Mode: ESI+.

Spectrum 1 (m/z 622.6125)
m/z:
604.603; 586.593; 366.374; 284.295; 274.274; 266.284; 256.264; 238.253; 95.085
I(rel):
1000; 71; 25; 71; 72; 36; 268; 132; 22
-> Main product ions: 604.603 C40H78NO2+, 586.593 C40H76NO+, 284.295 C18H38NO+, 274.274 C16H36NO2+, 256.264 C16H34NO+, 238.253 C16H32N+. C40H80NO3+; most likely C40H79NO3 as [M+H]+. No structure assigned. Class: Sphingolipids. Confidence 0.99. Retention 1425 s.

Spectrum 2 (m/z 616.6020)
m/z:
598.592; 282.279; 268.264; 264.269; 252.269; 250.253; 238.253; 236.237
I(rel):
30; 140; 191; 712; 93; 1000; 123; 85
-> Peaks explained: 268.264 C17H34NO+, 264.269 C18H34N+, 250.253 C17H32N+. Lipid: Cer 41:2;O2 (C41H79NO3, [M+H-H2O]+). Retention 1434 s.

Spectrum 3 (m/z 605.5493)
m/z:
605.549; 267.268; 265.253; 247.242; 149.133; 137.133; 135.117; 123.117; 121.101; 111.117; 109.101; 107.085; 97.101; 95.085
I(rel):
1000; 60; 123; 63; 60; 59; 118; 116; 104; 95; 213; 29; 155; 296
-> Main product ions: 109.101 C8H13+, 97.101 C7H13+, 95.085 C7H11+. Composition C39H73O4+; not identified further. Class: Glycerolipids. Confidence 1.00. Retention 1449 s.

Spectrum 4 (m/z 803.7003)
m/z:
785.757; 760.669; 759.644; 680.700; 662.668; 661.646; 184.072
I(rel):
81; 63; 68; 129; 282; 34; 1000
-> sphingomyelin; SM 41:0;O2; C46H95N2O6P; [M+H]+. Retention 1451 s.

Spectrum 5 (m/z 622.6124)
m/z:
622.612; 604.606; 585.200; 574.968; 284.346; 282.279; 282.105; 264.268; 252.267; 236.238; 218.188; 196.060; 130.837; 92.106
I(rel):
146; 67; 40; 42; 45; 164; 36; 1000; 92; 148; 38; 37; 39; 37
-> Fragments: 282.279 C18H36NO+, 264.268 C18H34N+, 236.238 C16H30N+. Head-group and chain ions give ceramide: Cer 18:1;O2/22:0, C40H79NO3, [M+H]+. Retention 1464 s.

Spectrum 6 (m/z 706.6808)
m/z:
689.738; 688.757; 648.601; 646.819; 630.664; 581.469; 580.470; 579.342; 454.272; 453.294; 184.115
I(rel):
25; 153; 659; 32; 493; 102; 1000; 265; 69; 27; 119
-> No confident match or formula. Retention 1469 s.

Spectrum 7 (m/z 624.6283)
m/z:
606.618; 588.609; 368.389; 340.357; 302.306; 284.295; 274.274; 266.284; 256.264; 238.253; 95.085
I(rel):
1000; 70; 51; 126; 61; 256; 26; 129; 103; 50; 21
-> Main product ions: 606.618 C40H80NO2+, 284.295 C18H38NO+. C40H81NO3, seen as [M+H]+: Cer 40:0;O2. Belongs to ceramide. Retention 1481 s.

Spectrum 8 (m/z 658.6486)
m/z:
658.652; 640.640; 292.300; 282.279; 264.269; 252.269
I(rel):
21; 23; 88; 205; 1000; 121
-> Main product ions: 292.300 C20H38N+, 282.279 C18H36NO+, 264.269 C18H34N+, 252.269 C17H34N+. Composition C44H84NO2+; not identified further. Class: Sphingolipids. Confidence 1.00. Retention 1509 s.

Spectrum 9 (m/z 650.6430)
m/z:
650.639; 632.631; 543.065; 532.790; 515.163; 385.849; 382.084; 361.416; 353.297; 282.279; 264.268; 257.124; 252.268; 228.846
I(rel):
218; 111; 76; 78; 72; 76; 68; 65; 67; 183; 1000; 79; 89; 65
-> ceramide; Cer 18:1;O2/24:0; C42H83NO3; [M+H]+. Retention 1511 s.

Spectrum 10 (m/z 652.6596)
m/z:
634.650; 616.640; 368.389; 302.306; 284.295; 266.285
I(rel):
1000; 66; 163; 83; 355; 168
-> The precursor loses H2O (water) to 634.650, H4O2 (two waters) to 616.640. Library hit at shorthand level: Cer 42:0;O2 | C42H85NO3 | [M+H]+. Compound class: ceramide. Retention 1526 s.

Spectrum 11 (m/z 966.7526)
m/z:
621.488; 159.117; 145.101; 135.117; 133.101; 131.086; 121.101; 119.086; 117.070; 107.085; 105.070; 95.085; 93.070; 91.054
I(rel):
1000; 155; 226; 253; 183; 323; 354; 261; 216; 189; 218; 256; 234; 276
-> Fragments: 621.488 C41H65O4+, 131.086 C10H11+, 121.101 C9H13+, 119.086 C9H11+, 95.085 C7H11+, 91.054 C7H7+. Level 3: TG 60:13 | C63H96O6 | [M+NH4]+. Sum composition; the individual chains are not resolved. Retention 1555 s.

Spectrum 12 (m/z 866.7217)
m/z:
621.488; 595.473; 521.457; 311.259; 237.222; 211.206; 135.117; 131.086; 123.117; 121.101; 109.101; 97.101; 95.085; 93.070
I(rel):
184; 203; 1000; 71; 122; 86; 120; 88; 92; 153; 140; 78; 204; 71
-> Peaks explained: 595.473 C39H63O4+, 521.457 C33H61O4+, 95.085 C7H11+. Level 3: TG 52:7 | C55H92O6 | [M+NH4]+. Sum composition; the individual chains are not resolved. Retention 1567 s.

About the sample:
Organism or sample type: Homo sapiens
Instrument: LTQ Orbitrap Velos
Sample: method: positive ion mode lipidomics, LC-MS/MS; material: cultured cells (lipid extract); treatment: Zika virus infection; time: 48 h post infection; strain: Huh7 cell line
Project: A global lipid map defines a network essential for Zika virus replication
